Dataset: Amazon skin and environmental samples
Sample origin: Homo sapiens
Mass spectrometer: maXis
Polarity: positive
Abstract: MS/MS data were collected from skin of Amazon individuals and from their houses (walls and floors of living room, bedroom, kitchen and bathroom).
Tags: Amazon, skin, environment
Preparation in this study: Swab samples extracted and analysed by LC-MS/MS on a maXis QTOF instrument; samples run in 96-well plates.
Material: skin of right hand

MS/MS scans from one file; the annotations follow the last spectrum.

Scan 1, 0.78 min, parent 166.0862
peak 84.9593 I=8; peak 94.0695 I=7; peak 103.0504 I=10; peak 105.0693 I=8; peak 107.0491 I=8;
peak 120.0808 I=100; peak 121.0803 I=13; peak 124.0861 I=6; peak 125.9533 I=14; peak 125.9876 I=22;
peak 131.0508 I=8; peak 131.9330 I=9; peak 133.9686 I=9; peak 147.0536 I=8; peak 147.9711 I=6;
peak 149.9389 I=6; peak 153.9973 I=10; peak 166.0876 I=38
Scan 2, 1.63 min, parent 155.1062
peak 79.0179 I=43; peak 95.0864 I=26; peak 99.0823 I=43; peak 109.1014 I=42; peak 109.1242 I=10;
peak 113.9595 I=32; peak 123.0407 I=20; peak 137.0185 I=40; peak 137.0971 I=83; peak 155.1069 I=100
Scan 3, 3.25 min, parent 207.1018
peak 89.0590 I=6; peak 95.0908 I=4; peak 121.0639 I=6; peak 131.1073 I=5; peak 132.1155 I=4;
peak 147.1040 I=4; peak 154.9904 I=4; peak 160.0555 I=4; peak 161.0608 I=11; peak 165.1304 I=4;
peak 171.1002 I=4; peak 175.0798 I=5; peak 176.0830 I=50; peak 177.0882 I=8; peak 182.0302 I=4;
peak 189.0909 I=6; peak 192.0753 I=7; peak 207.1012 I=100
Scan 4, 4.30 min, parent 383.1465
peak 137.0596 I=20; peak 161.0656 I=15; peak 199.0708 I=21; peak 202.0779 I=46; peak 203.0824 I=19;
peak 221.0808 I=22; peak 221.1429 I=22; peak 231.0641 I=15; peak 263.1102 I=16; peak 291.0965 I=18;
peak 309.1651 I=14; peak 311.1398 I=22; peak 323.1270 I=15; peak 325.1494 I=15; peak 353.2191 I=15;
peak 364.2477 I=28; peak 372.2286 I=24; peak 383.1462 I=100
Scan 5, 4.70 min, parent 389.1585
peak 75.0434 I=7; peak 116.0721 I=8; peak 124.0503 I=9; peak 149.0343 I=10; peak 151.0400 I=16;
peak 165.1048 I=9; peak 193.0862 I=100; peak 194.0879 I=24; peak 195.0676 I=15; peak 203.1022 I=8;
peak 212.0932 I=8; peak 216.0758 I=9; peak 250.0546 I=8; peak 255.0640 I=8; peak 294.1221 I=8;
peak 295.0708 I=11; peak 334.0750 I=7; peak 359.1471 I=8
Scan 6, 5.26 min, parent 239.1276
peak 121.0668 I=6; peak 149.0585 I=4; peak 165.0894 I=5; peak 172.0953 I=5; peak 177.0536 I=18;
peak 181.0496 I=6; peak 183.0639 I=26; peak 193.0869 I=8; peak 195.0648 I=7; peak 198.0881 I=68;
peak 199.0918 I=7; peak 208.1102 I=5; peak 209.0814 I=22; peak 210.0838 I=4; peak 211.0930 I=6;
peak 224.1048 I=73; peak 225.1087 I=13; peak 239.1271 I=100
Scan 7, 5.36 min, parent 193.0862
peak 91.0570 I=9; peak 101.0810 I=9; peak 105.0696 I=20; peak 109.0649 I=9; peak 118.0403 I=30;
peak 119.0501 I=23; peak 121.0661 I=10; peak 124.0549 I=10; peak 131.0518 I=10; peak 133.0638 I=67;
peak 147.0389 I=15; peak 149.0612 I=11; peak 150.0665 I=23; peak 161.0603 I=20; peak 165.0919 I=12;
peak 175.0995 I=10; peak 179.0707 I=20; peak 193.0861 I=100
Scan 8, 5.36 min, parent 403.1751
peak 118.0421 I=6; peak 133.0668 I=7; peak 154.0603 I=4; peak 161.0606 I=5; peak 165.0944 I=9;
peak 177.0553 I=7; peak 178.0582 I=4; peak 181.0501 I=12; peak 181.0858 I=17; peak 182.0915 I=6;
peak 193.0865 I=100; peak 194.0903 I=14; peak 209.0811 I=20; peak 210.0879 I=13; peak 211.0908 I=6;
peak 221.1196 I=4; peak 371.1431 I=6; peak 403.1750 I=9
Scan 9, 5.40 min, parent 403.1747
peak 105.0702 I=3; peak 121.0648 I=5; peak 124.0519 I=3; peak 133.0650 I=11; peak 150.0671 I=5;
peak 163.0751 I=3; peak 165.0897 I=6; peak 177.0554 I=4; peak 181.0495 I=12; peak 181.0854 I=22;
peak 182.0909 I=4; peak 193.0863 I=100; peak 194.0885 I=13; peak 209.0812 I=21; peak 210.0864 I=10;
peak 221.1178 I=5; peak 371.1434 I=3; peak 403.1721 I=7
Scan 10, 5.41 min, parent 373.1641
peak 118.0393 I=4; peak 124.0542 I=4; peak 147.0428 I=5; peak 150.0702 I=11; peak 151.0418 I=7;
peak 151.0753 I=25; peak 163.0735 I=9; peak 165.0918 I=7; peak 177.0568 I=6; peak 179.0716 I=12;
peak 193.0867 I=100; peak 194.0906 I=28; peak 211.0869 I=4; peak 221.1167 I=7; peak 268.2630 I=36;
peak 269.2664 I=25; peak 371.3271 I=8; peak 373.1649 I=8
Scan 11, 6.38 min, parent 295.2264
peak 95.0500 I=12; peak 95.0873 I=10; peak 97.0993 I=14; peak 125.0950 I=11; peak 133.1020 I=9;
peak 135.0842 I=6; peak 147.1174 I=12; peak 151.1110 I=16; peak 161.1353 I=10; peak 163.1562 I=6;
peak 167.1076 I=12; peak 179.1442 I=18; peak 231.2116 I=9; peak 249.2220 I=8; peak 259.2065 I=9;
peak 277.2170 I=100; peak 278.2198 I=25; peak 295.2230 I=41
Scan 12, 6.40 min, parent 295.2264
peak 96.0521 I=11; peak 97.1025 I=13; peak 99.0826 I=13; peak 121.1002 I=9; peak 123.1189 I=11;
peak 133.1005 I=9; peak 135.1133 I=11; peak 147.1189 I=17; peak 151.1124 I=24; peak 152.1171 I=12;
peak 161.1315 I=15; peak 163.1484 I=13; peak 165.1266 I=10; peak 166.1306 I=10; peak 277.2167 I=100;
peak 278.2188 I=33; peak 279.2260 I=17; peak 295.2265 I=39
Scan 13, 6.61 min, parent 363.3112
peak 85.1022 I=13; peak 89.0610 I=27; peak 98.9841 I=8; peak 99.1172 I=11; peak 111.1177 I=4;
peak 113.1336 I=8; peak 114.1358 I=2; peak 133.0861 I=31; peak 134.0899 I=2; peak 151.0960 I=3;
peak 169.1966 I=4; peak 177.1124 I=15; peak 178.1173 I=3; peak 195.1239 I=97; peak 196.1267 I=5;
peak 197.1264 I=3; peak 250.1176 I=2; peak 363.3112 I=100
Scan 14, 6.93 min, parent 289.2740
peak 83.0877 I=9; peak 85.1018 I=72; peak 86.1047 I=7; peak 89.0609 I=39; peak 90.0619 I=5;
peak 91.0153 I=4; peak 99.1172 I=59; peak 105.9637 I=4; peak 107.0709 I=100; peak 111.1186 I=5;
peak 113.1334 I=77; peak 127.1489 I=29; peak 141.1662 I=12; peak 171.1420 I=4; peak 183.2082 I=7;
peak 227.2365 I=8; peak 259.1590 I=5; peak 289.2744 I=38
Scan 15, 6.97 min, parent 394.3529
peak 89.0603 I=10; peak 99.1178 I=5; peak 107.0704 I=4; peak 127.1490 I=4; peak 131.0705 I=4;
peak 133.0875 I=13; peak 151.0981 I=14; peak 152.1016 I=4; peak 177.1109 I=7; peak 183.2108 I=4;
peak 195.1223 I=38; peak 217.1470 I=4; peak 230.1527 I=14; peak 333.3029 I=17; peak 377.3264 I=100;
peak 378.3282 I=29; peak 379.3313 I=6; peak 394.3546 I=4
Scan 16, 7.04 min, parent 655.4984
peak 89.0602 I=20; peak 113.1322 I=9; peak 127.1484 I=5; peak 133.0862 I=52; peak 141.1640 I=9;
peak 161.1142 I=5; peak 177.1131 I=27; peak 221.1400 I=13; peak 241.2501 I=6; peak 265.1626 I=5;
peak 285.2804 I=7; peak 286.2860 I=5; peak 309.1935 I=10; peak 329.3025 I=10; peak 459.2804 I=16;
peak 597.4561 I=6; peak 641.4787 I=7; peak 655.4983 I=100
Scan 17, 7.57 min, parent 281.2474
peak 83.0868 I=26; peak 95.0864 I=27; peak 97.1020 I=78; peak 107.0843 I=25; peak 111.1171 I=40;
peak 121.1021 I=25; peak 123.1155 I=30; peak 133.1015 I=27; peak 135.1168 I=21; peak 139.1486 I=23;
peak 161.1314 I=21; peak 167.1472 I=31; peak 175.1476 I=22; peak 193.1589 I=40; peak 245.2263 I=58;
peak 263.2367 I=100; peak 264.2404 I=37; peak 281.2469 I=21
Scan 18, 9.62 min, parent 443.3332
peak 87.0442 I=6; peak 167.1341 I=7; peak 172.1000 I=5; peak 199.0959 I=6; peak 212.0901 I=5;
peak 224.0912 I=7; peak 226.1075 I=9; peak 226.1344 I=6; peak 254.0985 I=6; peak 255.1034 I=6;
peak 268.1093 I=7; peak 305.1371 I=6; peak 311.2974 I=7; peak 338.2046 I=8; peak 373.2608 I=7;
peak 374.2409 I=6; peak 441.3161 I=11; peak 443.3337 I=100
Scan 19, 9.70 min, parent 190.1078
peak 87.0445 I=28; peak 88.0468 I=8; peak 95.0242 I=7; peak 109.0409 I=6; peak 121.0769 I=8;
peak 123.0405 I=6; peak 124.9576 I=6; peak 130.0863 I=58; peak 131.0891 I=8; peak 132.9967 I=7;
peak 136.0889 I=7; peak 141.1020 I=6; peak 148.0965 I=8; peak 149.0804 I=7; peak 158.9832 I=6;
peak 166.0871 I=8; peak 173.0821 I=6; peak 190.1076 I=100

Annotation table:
1 (166.0862): Likely formula C9H11NO2 ([M+H]+, ion C9H12NO2+).
Possible structures (probability): Cinnamic acid, O=C(O)C=Cc1ccccc1 as [M+NH4]+ 17%; Phenylalanine, NC(Cc1ccccc1)C(=O)O as [M+H]+ 12%; something else 71%
Peak formulas, by exact mass: m/z 105.0693 C8H9+ loss of CH3NO2; m/z 107.0491 C7H7O+ loss of C2H5NO; m/z 120.0808 C8H10N+ loss of CH2O2; m/z 166.0876 precursor
2 (155.1062): The ion is C9H15O2+.
Peak formulas, by exact mass: m/z 79.0179 C5H3O+ loss of C4H12O; m/z 95.0864 C7H11+ loss of C2H4O2; m/z 109.1014 C8H13+ loss of CH2O2; m/z 137.0971 C9H13O+ loss of H2O; m/z 155.1069 precursor
3 (207.1018): The ion is C12H15O3+.
Possible structures (probability): 3,4,5-Trimethoxycinnamyl alcohol, COc1cc(C=CCO)cc(OC)c1OC as [M+H-H2O]+ 18%; 6,8-dimethoxy-4-methyl-4H-chromene, COc1cc(OC)c2c(c1)C(C)C=CO2 as [M+H]+ 5%; 5,7-dimethoxy-2-methyl-2H-chromene, COc1cc(OC)c2c(c1)OC(C)C=C2 as [M+H]+ 4%; something else 73%
Peak formulas, by exact mass: m/z 121.0639 C8H9O+ loss of C4H6O2; m/z 176.0830 C11H12O2+•; m/z 189.0909 C12H13O2+ loss of H2O; m/z 207.1012 precursor
4 (383.1465): Unknown.
5 (389.1585): The ion is C21H25O7+.
Possible structures for C21H24O7 [M+H]+ (probability): Divaricatic acid, CCCc1cc(OC(=O)c2c(O)cc(OC)cc2CCC)cc(O)c1C(=O)O 24%; something else 76%
Peak formulas, by exact mass: m/z 75.0434 C3H7O2+; m/z 151.0400 C8H7O3+; m/z 193.0862 C11H13O3+ loss of C10H12O4; m/z 255.0640 C15H11O4+ loss of C6H14O3; m/z 359.1471 C20H23O6+ loss of CH2O
6 (239.1276): Likely formula C13H18O4 ([M+H]+, ion C13H19O4+). Likely class: Phenol ethers.
Possible structures for C13H18O4 [M+H]+ (probability): Allyltetramethoxybenzene, C=CCc1cc(OC)c(OC)c(OC)c1OC 37%; something else 63%
Peak formulas, by exact mass: m/z 177.0536 C10H9O3+ loss of C3H10O; m/z 181.0496 C9H9O4+ loss of C4H10; m/z 193.0869 C11H13O3+ loss of C2H6O; m/z 195.0648 C10H11O4+ loss of C3H8; m/z 198.0881 C10H14O4+•; m/z 209.0814 C11H13O4+ loss of C2H6; m/z 224.1048 C12H16O4+•; m/z 239.1271 precursor
7 (193.0862): The ion is C11H13O3+.
Peak formulas, by exact mass: m/z 105.0696 C8H9+ loss of C3H4O3; m/z 109.0649 C7H9O+ loss of C4H4O2; m/z 118.0403 C8H6O+•; m/z 119.0501 C8H7O+ loss of C3H6O2; m/z 133.0638 C9H9O+ loss of C2H4O2; m/z 161.0603 C10H9O2+ loss of CH4O; m/z 165.0919 C10H13O2+ loss of CO; m/z 179.0707 C10H11O3+ loss of CH2; m/z 193.0861 precursor
8 (403.1751): The ion is C22H27O7+.
Peak formulas, by exact mass: m/z 161.0606 C10H9O2+; m/z 177.0553 C10H9O3+; m/z 181.0501 C9H9O4+; m/z 181.0858 C10H13O3+; m/z 193.0865 C11H13O3+; m/z 209.0811 C11H13O4+ loss of C11H14O3; m/z 210.0879 C11H14O4+•; m/z 403.1750 precursor
9 (403.1747): The ion is C22H27O7+.
Peak formulas, by exact mass: m/z 121.0648 C8H9O+; m/z 133.0650 C9H9O+; m/z 177.0554 C10H9O3+; m/z 181.0495 C9H9O4+; m/z 181.0854 C10H13O3+; m/z 193.0863 C11H13O3+; m/z 209.0812 C11H13O4+ loss of C11H14O3; m/z 221.1178 C13H17O3+ loss of C9H10O4; m/z 403.1721 precursor
10 (373.1641): Likely formula C21H24O6 ([M+H]+, ion C21H25O6+).
Possible structures for C21H24O6 [M+H]+ (probability): C=CCc1cc(OC)c(OC(C)C(O)c2ccc3c(c2)OCO3)c(OC)c1 29%; CC=Cc1cc(OC)c(OC(C)C(O)c2ccc3c(c2)OCO3)c(OC)c1 3%; something else 68%
Peak formulas, by exact mass: m/z 151.0753 C9H11O2+; m/z 165.0918 C10H13O2+; m/z 193.0867 C11H13O3+ loss of C10H12O3; m/z 221.1167 C13H17O3+ loss of C8H8O3; m/z 373.1649 precursor
11 (295.2264): The ion is C18H31O3+.
Peak formulas, by exact mass: m/z 95.0500 C6H7O+; m/z 133.1020 C10H13+ loss of C8H18O3; m/z 147.1174 C11H15+ loss of C7H16O3; m/z 151.1110 C10H15O+ loss of C8H16O2; m/z 167.1076 C10H15O2+ loss of C8H16O; m/z 179.1442 C12H19O+ loss of C6H12O2; m/z 231.2116 C17H27+ loss of CH2O2 + H2O; m/z 249.2220 C17H29O+ loss of CH2O2; m/z 259.2065 C18H27O+ loss of 2 H2O; m/z 277.2170 C18H29O2+ loss of H2O
12 (295.2264): The ion is C18H31O3+.
Peak formulas, by exact mass: m/z 121.1002 C9H13+ loss of C9H18O3; m/z 133.1005 C10H13+ loss of C8H18O3; m/z 151.1124 C10H15O+ loss of C8H16O2; m/z 161.1315 C12H17+ loss of C6H14O3; m/z 163.1484 C12H19+ loss of C6H12O3; m/z 165.1266 C11H17O+ loss of C7H14O2; m/z 277.2167 C18H29O2+ loss of H2O; m/z 295.2265 precursor
13 (363.3112): [M+H]+ of C20H42O5. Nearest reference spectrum 3,6,9,12-Tetraoxatetracosan-1-ol, CCCCCCCCCCCCOCCOCCOCCOCCO; the fit is partial, so an isomer is as likely. The spectrum does not place double bonds or branches.
Peak formulas, by exact mass: m/z 151.0960 C6H15O4+; m/z 195.1239 C8H19O5+ loss of C12H24; m/z 363.3112 precursor
14 (289.2740): Likely formula C17H36O3 ([M+H]+, ion C17H37O3+).
Possible structures for C17H36O3 [M+H]+ (probability): 2-(2-tridecoxyethoxy)ethanol, CCCCCCCCCCCCCOCCOCCO 39%; 2-[2-(11-methyldodecoxy)ethoxy]ethanol, CC(C)CCCCCCCCCCOCCOCCO 4%; something else 57%
Peak formulas, by exact mass: m/z 85.1018 C6H13+; m/z 99.1172 C7H15+ loss of C10H22O3; m/z 107.0709 C4H11O3+ loss of C13H26; m/z 113.1334 C8H17+ loss of C9H20O3; m/z 127.1489 C9H19+ loss of C8H18O3; m/z 227.2365 C15H31O+ loss of C2H6O2; m/z 289.2744 precursor
15 (394.3529): Likely formula C21H44O5 ([M+NH4]+, ion C21H48NO5+). Likely class: Organooxygen compounds.
Possible structures for C21H44O5 [M+NH4]+ (probability): 2-[2-[2-(2-tridecoxyethoxy)ethoxy]ethoxy]ethanol, CCCCCCCCCCCCCOCCOCCOCCOCCO 24%; 2-[2-[2-[2-(11-methyldodecoxy)ethoxy]ethoxy]ethoxy]ethanol, CC(C)CCCCCCCCCCOCCOCCOCCOCCO 10%; CCCCCCCCCC(C)CCOCCOCCOCCOCCO (in silico) 3%; something else 63%
Peak formulas, by exact mass: m/z 99.1178 C7H15+; m/z 131.0705 C6H11O3+; m/z 195.1223 C8H19O5+ loss of C13H29N; m/z 377.3264 C21H45O5+ loss of NH3; m/z 394.3546 precursor
16 (655.4984): Likely formula C34H70O11 ([M+H]+, ion C34H71O11+). Likely class: Organooxygen compounds.
Possible structures for C34H70O11 [M+H]+ (probability): CCCCCCCCCCCCCCOCCOCCOCCOCCOCCOCCOCCOCCOCCOCCO 47%; something else 53%
Peak formulas, by exact mass: m/z 89.0602 C4H9O2+; m/z 113.1322 C8H17+; m/z 127.1484 C9H19+; m/z 133.0862 C6H13O3+; m/z 141.1640 C10H21+; m/z 177.1131 C8H17O4+; m/z 285.2804 C18H37O2+; m/z 459.2804 C20H43O11+ loss of C14H28; m/z 597.4561 C31H65O10+ loss of C3H6O; m/z 655.4983 precursor
17 (281.2474): The ion is C18H33O2+. Likely class: Fatty Acyls.
Peak formulas, by exact mass: m/z 95.0864 C7H11+ loss of C11H22O2; m/z 97.1020 C7H13+ loss of C11H20O2; m/z 111.1171 C8H15+ loss of C10H18O2; m/z 121.1021 C9H13+ loss of C9H20O2; m/z 133.1015 C10H13+ loss of C8H20O2; m/z 135.1168 C10H15+ loss of C8H18O2; m/z 139.1486 C10H19+ loss of C8H14O2; m/z 193.1589 C13H21O+ loss of C5H12O; m/z 245.2263 C18H29+ loss of 2 H2O; m/z 263.2367 C18H31O+ loss of H2O; m/z 281.2469 precursor
18 (443.3332): Not annotated.
19 (190.1078): The ion is C8H16NO4+.
Peak formulas, by exact mass: m/z 87.0445 C4H7O2+ loss of C4H9NO2; m/z 130.0863 C6H12NO2+ loss of C2H4O2; m/z 148.0965 C6H14NO3+ loss of C2H2O; m/z 149.0804 C6H13O4+ loss of C2H3N; m/z 190.1076 precursor
